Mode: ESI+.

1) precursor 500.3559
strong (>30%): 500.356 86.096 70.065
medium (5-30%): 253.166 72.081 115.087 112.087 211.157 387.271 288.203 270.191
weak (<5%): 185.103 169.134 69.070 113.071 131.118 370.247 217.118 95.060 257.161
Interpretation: Likely formula C23H45N7O5 ([M+H]+, ion C23H46N7O5+). Estimated probability 0.95. RT = 3.8 min.
Peak formulas, by exact mass: 69.070 = C5H9+ | 70.065 = C4H8N+ | 72.081 = C4H10N+ | 86.096 = C5H12N+ | 95.060 = C5H7N2+ | 112.087 = C5H10N3+ | 113.071 = C5H9N2O+ | 115.087 = C5H11N2O+ | 131.118 = C6H15N2O+ | 169.134 = C9H17N2O+ | 185.103 = C7H13N4O2+ | 217.118 = C9H17N2O4+ | 253.166 = C12H21N4O2+ | 257.161 = C11H21N4O3+ | 288.203 = C12H26N5O3+ | 387.271 = C17H35N6O4+ (C6H11NO lost) | 500.356 = C23H46N7O5+ precursor

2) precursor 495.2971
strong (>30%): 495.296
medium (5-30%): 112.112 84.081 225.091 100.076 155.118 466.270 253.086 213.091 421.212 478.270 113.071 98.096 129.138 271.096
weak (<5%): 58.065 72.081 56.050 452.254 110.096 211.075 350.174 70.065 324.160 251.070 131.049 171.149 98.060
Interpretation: Likely formula C28H38N4O4 ([M+H]+, ion C28H39N4O4+). Estimated probability 0.97. RT = 3.7 min.
Peak formulas, by exact mass: 56.050 = C3H6N+ | 58.065 = C3H8N+ | 70.065 = C4H8N+ | 72.081 = C4H10N+ | 84.081 = C5H10N+ | 98.060 = C5H8NO+ | 98.096 = C6H12N+ | 100.076 = C5H10NO+ | 110.096 = C7H12N+ | 112.112 = C7H14N+ | 113.071 = C5H9N2O+ | 129.138 = C7H17N2+ | 131.049 = C9H7O+ | 155.118 = C8H15N2O+ | 171.149 = C9H19N2O+ | 211.075 = C14H11O2+ | 213.091 = C14H13O2+ | 225.091 = C15H13O2+ | 251.070 = C16H11O3+ | 253.086 = C16H13O3+ | 271.096 = C16H15O4+ | 324.160 = C20H22NO3+ (C8H17N3O lost) | 350.174 = C20H22N4O2+• | 421.212 = C25H29N2O4+ (C3H10N2 lost) | 452.254 = C26H34N3O4+ (C2H5N lost) | 466.270 = C27H36N3O4+ (CH3N lost) | 478.270 = C28H36N3O4+ (NH3 lost) | 495.296 = C28H39N4O4+ precursor
Ranked candidates for C28H38N4O4 [M+H]+: O=C1CC2NCCCNCCCCN(CCCN1)C(=O)CCc1ccc(O)c(c1)Oc1ccc2cc1 (in silico), p=0.17 | O=C1CC2NCCCNCCCCN(CCCN1)C(=O)C(Cc1ccc(O)cc1)c1cc2ccc1O (in silico), p=0.03 | not listed, p=0.80

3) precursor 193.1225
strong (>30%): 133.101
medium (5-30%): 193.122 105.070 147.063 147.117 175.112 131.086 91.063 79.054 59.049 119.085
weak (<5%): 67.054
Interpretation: Composition C12H17O2+; not identified further. Estimated probability 1.00. RT = 3.9 min.
Peak formulas, by exact mass: 59.049 = C3H7O+ (C9H10O lost) | 67.054 = C5H7+ (C7H10O2 lost) | 79.054 = C6H7+ (C6H10O2 lost) | 105.070 = C8H9+ (C4H8O2 lost) | 119.085 = C9H11+ (C3H6O2 lost) | 131.086 = C10H11+ (C2H6O2 lost) | 133.101 = C10H13+ (C2H4O2 lost) | 147.117 = C11H15+ (CH2O2 lost) | 175.112 = C12H15O+ (H2O lost) | 193.122 = C12H17O2+ precursor

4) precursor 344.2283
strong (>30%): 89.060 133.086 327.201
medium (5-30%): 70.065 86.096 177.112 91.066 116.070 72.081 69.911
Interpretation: Best structure, with high confidence: heptaethylene glycol, OCCOCCOCCOCCOCCOCCOCCO (C14H30O8, [M+NH4]+). Likely class: Organooxygen compounds. Estimated probability 0.92. RT = 3.7 min.
Peak formulas, by exact mass: 89.060 = C4H9O2+ | 133.086 = C6H13O3+ | 177.112 = C8H17O4+ (C6H17NO4 lost) | 327.201 = C14H31O8+ (NH3 lost)
Ranked candidates for C14H30O8 [M+NH4]+: heptaethylene glycol, OCCOCCOCCOCCOCCOCCOCCO, p=0.92 | not listed, p=0.08

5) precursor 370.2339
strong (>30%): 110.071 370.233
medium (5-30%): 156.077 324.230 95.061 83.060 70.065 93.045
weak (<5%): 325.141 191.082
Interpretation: Best ion formula, uncertain: C18H32N3O5+. Estimated probability 0.84. RT = 3.7 min.
Peak formulas, by exact mass: 70.065 = C4H8N+ | 83.060 = C4H7N2+ | 93.045 = C5H5N2+ | 95.061 = C5H7N2+ | 110.071 = C5H8N3+ | 156.077 = C6H10N3O2+ | 191.082 = C10H11N2O2+ (C8H21NO3 lost) | 370.233 = C18H32N3O5+ precursor

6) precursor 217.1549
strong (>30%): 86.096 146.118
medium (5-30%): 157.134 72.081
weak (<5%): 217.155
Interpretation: Composition C10H21N2O3+; not identified further. May be an in-source fragment. Estimated probability 1.00. RT = 3.7 min.
Peak formulas, by exact mass: 72.081 = C4H10N+ (C6H11NO3 lost) | 86.096 = C5H12N+ (C5H9NO3 lost) | 146.118 = C7H16NO2+ (C3H5NO lost) | 157.134 = C8H17N2O+ (C2H4O2 lost) | 217.155 = C10H21N2O3+ precursor

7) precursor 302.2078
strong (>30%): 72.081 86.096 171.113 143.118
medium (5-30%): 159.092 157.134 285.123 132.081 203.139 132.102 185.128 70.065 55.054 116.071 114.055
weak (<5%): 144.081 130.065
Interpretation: Likely formula C14H27N3O4 ([M+H]+, ion C14H28N3O4+). Estimated probability 0.94. RT = 3.7 min.
Peak formulas, by exact mass: 55.054 = C4H7+ | 70.065 = C4H8N+ | 72.081 = C4H10N+ | 86.096 = C5H12N+ | 114.055 = C5H8NO2+ (C9H20N2O2 lost) | 116.071 = C5H10NO2+ (C9H18N2O2 lost) | 130.065 = C9H8N+ (C5H20N2O4 lost) | 132.081 = C9H10N+ (C5H18N2O4 lost) | 132.102 = C6H14NO2+ (C8H14N2O2 lost) | 143.118 = C7H15N2O+ (C7H13NO3 lost) | 144.081 = C10H10N+ (C4H18N2O4 lost) | 157.134 = C8H17N2O+ (C6H11NO3 lost) | 159.092 = C10H11N2+ (C4H17NO4 lost) | 171.113 = C8H15N2O2+ (C6H13NO2 lost) | 185.128 = C9H17N2O2+ (C5H11NO2 lost) | 203.139 = C9H19N2O3+ (C5H9NO lost)
Ranked candidates for C14H27N3O4 [M+H]+: Ala-Val-Ile, CCC(C)C(NC(=O)C(NC(=O)C(C)N)C(C)C)C(=O)O, p=0.17 | Ala-Val-Leu, CC(C)CC(NC(=O)C(NC(=O)C(C)N)C(C)C)C(=O)O, p=0.12 | not listed, p=0.71

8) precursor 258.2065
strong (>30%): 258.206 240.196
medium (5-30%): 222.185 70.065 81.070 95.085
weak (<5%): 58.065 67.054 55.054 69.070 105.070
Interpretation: Likely formula C14H27NO3 ([M+H]+, ion C14H28NO3+). Estimated probability 0.98. RT = 3.9 min.
Peak formulas, by exact mass: 55.054 = C4H7+ | 58.065 = C3H8N+ | 67.054 = C5H7+ (C9H21NO3 lost) | 69.070 = C5H9+ (C9H19NO3 lost) | 70.065 = C4H8N+ (C10H20O3 lost) | 81.070 = C6H9+ (C8H19NO3 lost) | 95.085 = C7H11+ (C7H17NO3 lost) | 105.070 = C8H9+ (C6H19NO3 lost) | 222.185 = C14H24NO+ (2 H2O lost) | 240.196 = C14H26NO2+ (H2O lost) | 258.206 = C14H28NO3+ precursor
Ranked candidates for C14H27NO3 [M+H]+: CC1NC(CCCCCCCC(=O)O)CCC1O, p=0.46 | not listed, p=0.54

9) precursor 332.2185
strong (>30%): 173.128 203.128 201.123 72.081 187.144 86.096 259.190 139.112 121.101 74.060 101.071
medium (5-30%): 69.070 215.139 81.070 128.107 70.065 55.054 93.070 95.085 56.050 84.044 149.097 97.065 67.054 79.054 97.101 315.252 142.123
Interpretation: Likely formula C15H29N3O5 ([M+H]+, ion C15H30N3O5+). Estimated probability 0.97. RT = 3.7 min.
Peak formulas, by exact mass: 55.054 = C4H7+ | 56.050 = C3H6N+ | 67.054 = C5H7+ | 69.070 = C5H9+ | 70.065 = C4H8N+ | 72.081 = C4H10N+ | 74.060 = C3H8NO+ | 79.054 = C6H7+ | 81.070 = C6H9+ | 84.044 = C4H6NO+ | 86.096 = C5H12N+ | 93.070 = C7H9+ | 95.085 = C7H11+ | 97.065 = C6H9O+ | 97.101 = C7H13+ | 101.071 = C4H9N2O+ | 121.101 = C9H13+ | 128.107 = C7H14NO+ | 139.112 = C9H15O+ (C6H15N3O4 lost) | 142.123 = C8H16NO+ (C7H14N2O4 lost) | 149.097 = C10H13O+ (C5H17N3O4 lost) | 173.128 = C8H17N2O2+ (C7H13NO3 lost) | 187.144 = C9H19N2O2+ (C6H11NO3 lost) | 201.123 = C9H17N2O3+ (C6H13NO2 lost) | 203.128 = C10H19O4+ (C5H11N3O lost) | 215.139 = C10H19N2O3+ (C5H11NO2 lost) | 259.190 = C14H27O4+ (CH3N3O lost)
Ranked candidates for C15H29N3O5 [M+H]+: Thr-Val-Ile, CCC(C)C(NC(=O)C(NC(=O)C(N)C(C)O)C(C)C)C(=O)O, p=0.21 | Thr-Val-Leu, CC(C)CC(NC(=O)C(NC(=O)C(N)C(C)O)C(C)C)C(=O)O, p=0.17 | not listed, p=0.62

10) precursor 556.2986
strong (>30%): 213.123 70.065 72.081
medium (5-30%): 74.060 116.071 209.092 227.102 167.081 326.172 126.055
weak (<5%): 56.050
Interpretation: Likely formula C25H41N5O9 ([M+H]+, ion C25H42N5O9+). Likely class: Polypeptides. Estimated probability 0.99. RT = 3.7 min.
Peak formulas, by exact mass: 56.050 = C3H6N+ | 70.065 = C4H8N+ | 72.081 = C4H10N+ | 74.060 = C3H8NO+ | 116.071 = C5H10NO2+ | 126.055 = C6H8NO2+ | 167.081 = C8H11N2O2+ | 209.092 = C10H13N2O3+ | 213.123 = C10H17N2O3+ | 227.102 = C10H15N2O4+ | 326.172 = C15H24N3O5+
Ranked candidates for C25H41N5O9 [M+H]+: CC(=O)NC(C(=O)NC(C(=O)NC(C(=O)N1CCCC1C(=O)N1CCCC1C(=O)O)C(C)C)C(C)O)C(C)O (in silico), p=0.20 | not listed, p=0.80

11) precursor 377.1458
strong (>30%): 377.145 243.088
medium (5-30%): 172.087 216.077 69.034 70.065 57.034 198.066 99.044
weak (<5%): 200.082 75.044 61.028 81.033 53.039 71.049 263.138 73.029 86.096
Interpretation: Level 2: Riboflavin | C17H20N4O6 | [M+H]+ | Cc1cc2nc3c(=O)[nH]c(=O)nc-3n(CC(O)C(O)C(O)CO)c2cc1C Stereochemistry is not determined. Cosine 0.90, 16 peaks. RT = 3.7 min.
Peak formulas, by exact mass: 53.039 = C4H5+ | 57.034 = C3H5O+ | 61.028 = C2H5O2+ | 69.034 = C4H5O+ | 71.049 = C4H7O+ | 73.029 = C3H5O2+ | 75.044 = C3H7O2+ | 81.033 = C5H5O+ | 99.044 = C5H7O2+ | 172.087 = C10H10N3+ | 198.066 = C11H8N3O+ (C6H13NO5 lost) | 200.082 = C11H10N3O+ (C6H11NO5 lost) | 216.077 = C11H10N3O2+ (C6H11NO4 lost) | 243.088 = C12H11N4O2+ (C5H10O4 lost) | 377.145 = C17H21N4O6+ precursor

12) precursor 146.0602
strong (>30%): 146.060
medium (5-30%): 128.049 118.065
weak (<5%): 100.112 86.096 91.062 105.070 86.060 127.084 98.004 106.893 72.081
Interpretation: Composition C9H8NO+; not identified further. Estimated probability 1.00. RT = 3.9 min.
Peak formulas, by exact mass: 118.065 = C8H8N+ (CO lost) | 128.049 = C9H6N+ (H2O lost) | 146.060 = C9H8NO+ precursor

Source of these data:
Species: Mus musculus
Acquired on: Q Exactive
Preparation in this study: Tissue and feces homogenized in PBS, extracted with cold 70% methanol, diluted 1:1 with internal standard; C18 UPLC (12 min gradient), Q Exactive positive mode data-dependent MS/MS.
Material: feces
Genotype: heterozygous Baat knockout
Extract: 70% methanol
Data set: BAAT knockout mouse metabolome
